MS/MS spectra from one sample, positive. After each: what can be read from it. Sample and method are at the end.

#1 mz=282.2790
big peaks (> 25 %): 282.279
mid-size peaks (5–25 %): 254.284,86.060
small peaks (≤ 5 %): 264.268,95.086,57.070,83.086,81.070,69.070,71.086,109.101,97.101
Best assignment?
Composition C18H36NO+; not identified further. Estimated probability 1.00.
Peak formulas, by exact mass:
- 282.279: C18H36NO+ (precursor)
- 264.268: C18H34N+
- 254.284: C17H36N+
- 109.101: C8H13+
- 97.101: C7H13+
- 95.086: C7H11+
- 86.060: C4H8NO+
- 83.086: C6H11+
- 81.070: C6H9+
- 71.086: C5H11+
- 69.070: C5H9+
- 57.070: C4H9+

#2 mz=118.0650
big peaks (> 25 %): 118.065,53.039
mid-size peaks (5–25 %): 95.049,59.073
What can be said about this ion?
Composition C8H8N+; not identified further. Estimated probability 0.96.
Peak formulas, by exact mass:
- 118.065: C8H8N+ (precursor)
- 53.039: C4H5+

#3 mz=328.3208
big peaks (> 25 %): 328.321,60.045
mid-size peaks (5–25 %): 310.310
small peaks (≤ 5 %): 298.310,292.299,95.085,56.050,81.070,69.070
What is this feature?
Composition C20H42NO2+; not identified further. Estimated probability 1.00.
Peak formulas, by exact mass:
- 328.321: C20H42NO2+ (precursor)
- 310.310: C20H40NO+
- 298.310: C19H40NO+
- 292.299: C20H38N+
- 95.085: C7H11+
- 81.070: C6H9+
- 60.045: C2H6NO+
- 56.050: C3H6N+

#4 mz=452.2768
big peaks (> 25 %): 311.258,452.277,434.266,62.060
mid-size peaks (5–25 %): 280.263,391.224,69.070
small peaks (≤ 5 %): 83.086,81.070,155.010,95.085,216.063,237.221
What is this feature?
Fragments are those of a lysophosphatidylethanolamine. Mass fits LPE 16:1, C21H42NO7P, as [M+H]+.
Peak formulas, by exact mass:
- 452.277: C21H43NO7P+ (precursor)
- 434.266: C21H41NO6P+
- 391.224: C19H36O6P+
- 311.258: C19H35O3+
- 280.263: C18H34NO+
- 155.010: C3H8O5P+
- 83.086: C6H11+
- 81.070: C6H9+
- 69.070: C5H9+
- 62.060: C2H8NO+

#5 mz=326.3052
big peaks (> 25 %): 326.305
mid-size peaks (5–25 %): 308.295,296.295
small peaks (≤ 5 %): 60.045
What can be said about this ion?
Composition C20H40NO2+; not identified further. Estimated probability 0.99.
Candidates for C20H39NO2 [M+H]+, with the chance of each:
- 2-amino-1-hydroxyicos-11-en-3-one, CCCCCCCCC=CCCCCCCCC(=O)C(N)CO, p=0.18
- none of these, p=0.82
Peak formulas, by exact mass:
- 326.305: C20H40NO2+ (precursor)
- 308.295: C20H38NO+
- 296.295: C19H38NO+
- 60.045: C2H6NO+
